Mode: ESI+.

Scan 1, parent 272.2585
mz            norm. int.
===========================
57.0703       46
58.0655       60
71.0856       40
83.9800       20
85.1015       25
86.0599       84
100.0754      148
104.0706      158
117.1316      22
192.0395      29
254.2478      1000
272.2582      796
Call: Ion C16H34NO2+, likely [M+H]+ of C16H33NO2; structure open. RT 5.2 min.
Chance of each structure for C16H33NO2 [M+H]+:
- CCCCCCCCCCCCN1CCOC(O)C1 (in silico) (11%)
- other (89%)
Assigned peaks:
- 57.0703 C4H9+
- 58.0655 C3H8N+
- 86.0599 C4H8NO+
- 100.0754 C5H10NO+
- 104.0706 C4H10NO2+
- 254.2478 C16H32NO+
- 272.2582 C16H34NO2+ precursor

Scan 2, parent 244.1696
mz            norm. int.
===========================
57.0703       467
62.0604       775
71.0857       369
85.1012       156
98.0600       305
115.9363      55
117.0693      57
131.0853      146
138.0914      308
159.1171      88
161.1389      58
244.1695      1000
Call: Tentative composition C16H22NO+. RT 5.3 min.
Assigned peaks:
- 57.0703 C4H9+
- 62.0604 C2H8NO+
- 71.0857 C5H11+
- 85.1012 C6H13+
- 98.0600 C5H8NO+
- 117.0693 C9H9+
- 131.0853 C10H11+
- 138.0914 C8H12NO+
- 159.1171 C12H15+
- 244.1695 C16H22NO+ precursor

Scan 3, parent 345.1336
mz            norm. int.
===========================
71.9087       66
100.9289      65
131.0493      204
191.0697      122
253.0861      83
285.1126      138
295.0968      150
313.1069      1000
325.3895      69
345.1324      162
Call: Composition C19H21O6+; not identified further. RT 5.0 min.
Assigned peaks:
- 131.0493 C9H7O+
- 191.0697 C11H11O3+
- 253.0861 C16H13O3+
- 285.1126 C17H17O4+
- 295.0968 C18H15O4+
- 313.1069 C18H17O5+
- 345.1324 C19H21O6+ precursor

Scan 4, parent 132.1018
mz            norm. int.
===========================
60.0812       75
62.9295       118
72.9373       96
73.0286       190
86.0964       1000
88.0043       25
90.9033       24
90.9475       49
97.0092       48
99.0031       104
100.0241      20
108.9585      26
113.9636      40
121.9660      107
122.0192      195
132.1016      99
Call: Ion C6H14NO2+, likely [M+H]+ of C6H13NO2; structure open. Class: Carboxylic acids and derivatives. RT 5.3 min.
Chance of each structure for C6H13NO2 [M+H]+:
- Leucine, CC(C)CC(N)C(=O)O (10%)
- other (90%)
Assigned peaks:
- 60.0812 C3H10N+
- 73.0286 C3H5O2+
- 86.0964 C5H12N+
- 132.1016 C6H14NO2+ precursor

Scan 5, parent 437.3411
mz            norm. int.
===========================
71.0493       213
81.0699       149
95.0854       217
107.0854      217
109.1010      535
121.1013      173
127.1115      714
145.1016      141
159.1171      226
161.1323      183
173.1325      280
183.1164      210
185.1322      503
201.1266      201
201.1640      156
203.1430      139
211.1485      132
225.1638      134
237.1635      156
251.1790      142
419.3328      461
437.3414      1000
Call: Composition C30H45O2+; not identified further. RT 5.1 min.
Assigned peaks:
- 71.0493 C4H7O+
- 81.0699 C6H9+
- 95.0854 C7H11+
- 107.0854 C8H11+
- 109.1010 C8H13+
- 121.1013 C9H13+
- 127.1115 C8H15O+
- 145.1016 C11H13+
- 159.1171 C12H15+
- 161.1323 C12H17+
- 173.1325 C13H17+
- 183.1164 C14H15+
- 185.1322 C14H17+
- 201.1266 C14H17O+
- 201.1640 C15H21+
- 203.1430 C14H19O+
- 211.1485 C16H19+
- 225.1638 C17H21+
- 237.1635 C18H21+
- 251.1790 C19H23+
- 437.3414 C30H45O2+ precursor

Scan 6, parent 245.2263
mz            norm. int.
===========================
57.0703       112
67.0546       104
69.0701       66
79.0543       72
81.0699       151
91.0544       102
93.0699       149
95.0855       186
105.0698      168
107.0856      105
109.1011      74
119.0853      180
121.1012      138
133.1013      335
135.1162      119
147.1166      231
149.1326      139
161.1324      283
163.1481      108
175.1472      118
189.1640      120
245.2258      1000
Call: Composition C18H29+; not identified further. RT 5.4 min.
Assigned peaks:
- 57.0703 C4H9+
- 67.0546 C5H7+
- 69.0701 C5H9+
- 79.0543 C6H7+
- 81.0699 C6H9+
- 91.0544 C7H7+
- 93.0699 C7H9+
- 95.0855 C7H11+
- 105.0698 C8H9+
- 107.0856 C8H11+
- 109.1011 C8H13+
- 119.0853 C9H11+
- 121.1012 C9H13+
- 133.1013 C10H13+
- 135.1162 C10H15+
- 147.1166 C11H15+
- 149.1326 C11H17+
- 161.1324 C12H17+
- 163.1481 C12H19+
- 175.1472 C13H19+
- 189.1640 C14H21+
- 245.2258 C18H29+ precursor

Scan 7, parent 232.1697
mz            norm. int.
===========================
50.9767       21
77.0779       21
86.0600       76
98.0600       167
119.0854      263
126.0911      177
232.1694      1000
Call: Ion C15H22NO+, likely [M+H]+ of C15H21NO; structure open. Class: Benzene and substituted derivatives. RT 5.2 min.
Assigned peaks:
- 86.0600 C4H8NO+
- 98.0600 C5H8NO+
- 119.0854 C9H11+
- 126.0911 C7H12NO+
- 232.1694 C15H22NO+ precursor

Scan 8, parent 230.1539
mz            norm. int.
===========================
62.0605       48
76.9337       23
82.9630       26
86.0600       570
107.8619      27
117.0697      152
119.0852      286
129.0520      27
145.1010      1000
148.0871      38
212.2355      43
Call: Composition C15H20NO+; not identified further. RT 5.3 min.
Assigned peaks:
- 62.0605 C2H8NO+
- 86.0600 C4H8NO+
- 117.0697 C9H9+
- 119.0852 C9H11+
- 145.1010 C11H13+

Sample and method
Source given for the study: environmental samples
MS platform: Q Exactive
Method: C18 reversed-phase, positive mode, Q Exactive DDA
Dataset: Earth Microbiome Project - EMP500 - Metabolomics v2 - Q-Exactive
